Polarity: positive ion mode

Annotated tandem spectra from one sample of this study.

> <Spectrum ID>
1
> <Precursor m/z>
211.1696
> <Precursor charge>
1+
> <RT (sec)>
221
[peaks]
(71.0494,21) C4H7O+
(81.0700,17) C6H9+
(83.0857,10) C6H11+
(93.0699,21) C7H9+
(95.0855,20) C7H11+
(97.0649,9) C6H9O+
(99.0441,77) C5H7O2+
(99.0806,7) C6H11O+
(105.0336,56)
(105.0700,12) C8H9+
(107.0856,28) C8H11+
(109.1013,10) C8H13+
(119.0857,31)
(121.1014,8) C9H13+
(123.0806,9) C8H11O+
(123.1170,11) C9H15+
(125.0963,10) C8H13O+
(133.1015,46) C10H13+
(135.1171,100) C10H15+
(136.1205,11)
(141.0913,16) C8H13O2+
(147.1171,18) C11H15+
(149.0599,89)
(150.0632,11)
(151.1119,13) C10H15O+
(175.1483,59) C13H19+
(176.1516,8)
(193.1592,8) C13H21O+
Assignment: C13H23O2+; most likely C13H22O2 as [M+H]+. No structure assigned.

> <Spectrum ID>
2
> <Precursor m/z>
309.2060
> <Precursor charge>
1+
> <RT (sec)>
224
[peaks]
(71.0495,37) C4H7O+
(81.0701,32) C6H9+
(83.0494,42) C5H7O+
(85.0649,34) C5H9O+
(93.0700,31) C7H9+
(95.0856,35) C7H11+
(97.0648,31) C6H9O+
(99.0441,82) C5H7O2+
(99.0805,28) C6H11O+
(107.0857,58) C8H11+
(109.0649,40) C7H9O+
(121.1014,30) C9H13+
(123.0806,53) C8H11O+
(125.0963,57) C8H13O+
(127.0755,40) C7H11O2+
(133.1015,34) C10H13+
(135.0806,29) C9H11O+
(145.1012,30) C11H13+
(147.1171,33) C11H15+
(149.0600,28) C9H9O2+
(149.0963,34) C10H13O+
(151.1118,37) C10H15O+
(153.0910,28) C9H13O2+
(163.1117,77) C11H15O+
(181.1222,31) C11H17O2+
(273.1848,45) C18H25O2+
(291.1956,55) C18H27O3+
(309.2040,100) precursor
Assignment: Ion formula C18H29O4+; adduct and structure open.

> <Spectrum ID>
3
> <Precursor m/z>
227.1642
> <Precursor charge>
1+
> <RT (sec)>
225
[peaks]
(57.0704,4)
(71.0494,3)
(81.0701,4) C6H9+
(85.0648,3)
(90.9767,8)
(95.0855,3)
(99.0441,5) C5H7O2+
(109.0649,6) C7H9O+
(109.1013,7) C8H13+
(121.1013,6) C9H13+
(123.0807,15) C8H11O+
(125.0962,4)
(133.1015,4)
(135.0808,3)
(147.1170,4)
(149.0599,10)
(149.0963,5) C10H13O+
(151.1120,5) C10H15O+
(153.0913,5) C9H13O2+
(169.0857,5) C9H13O3+
(191.1069,3)
(209.1539,100) C13H21O2+
(210.1574,15)
(227.1645,5) precursor
Assignment: Ion formula C13H23O3+; adduct and structure open.

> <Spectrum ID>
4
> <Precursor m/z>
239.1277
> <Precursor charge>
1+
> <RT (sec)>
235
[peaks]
(57.0340,6) C3H5O+
(59.0496,94) C3H7O+
(60.0529,3)
(105.0336,100) C7H5O+
(106.0369,8)
(117.0911,5) C6H13O2+
(163.0754,100) C10H11O2+
(164.0789,12)
Assignment: C13H19O4+; most likely C13H18O4 as [M+H]+. No structure assigned. Likely class: Benzene and substituted derivatives.
Ranked candidates for C13H18O4 [M+H]+: 1-(1-hydroxypropan-2-yloxy)propan-2-yl benzoate, CC(CO)OCC(C)OC(=O)c1ccccc1, p=5%; 3-(3-hydroxypropoxy)propyl benzoate, O=C(OCCCOCCCO)c1ccccc1, p=4%; 1-(2-hydroxypropoxy)propan-2-yl benzoate, CC(O)COCC(C)OC(=O)c1ccccc1, p=3%; something else, p=88%

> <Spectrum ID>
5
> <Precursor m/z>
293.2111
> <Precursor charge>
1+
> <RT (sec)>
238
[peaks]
(81.0701,19) C6H9+
(90.9766,22)
(93.0699,22) C7H9+
(95.0856,38) C7H11+
(97.0649,15) C6H9O+
(99.0442,28) C5H7O2+
(107.0857,27) C8H11+
(109.0651,16) C7H9O+
(109.1013,15) C8H13+
(119.0857,16) C9H11+
(123.0806,22) C8H11O+
(124.0760,23)
(127.1121,18) C8H15O+
(131.0861,15) C10H11+
(133.1015,20) C10H13+
(135.0806,15) C9H11O+
(137.0965,15) C9H13O+
(145.1015,16) C11H13+
(147.1172,21) C11H15+
(149.0964,22) C10H13O+
(149.1327,15) C11H17+
(151.1120,22) C10H15O+
(159.1169,16) C12H15+
(168.1022,50)
(171.1382,100) C10H19O2+
(275.2004,24) C18H27O2+
(277.2163,16)
(293.2104,17) precursor
Assignment: Ion formula C18H29O3+; adduct and structure open.
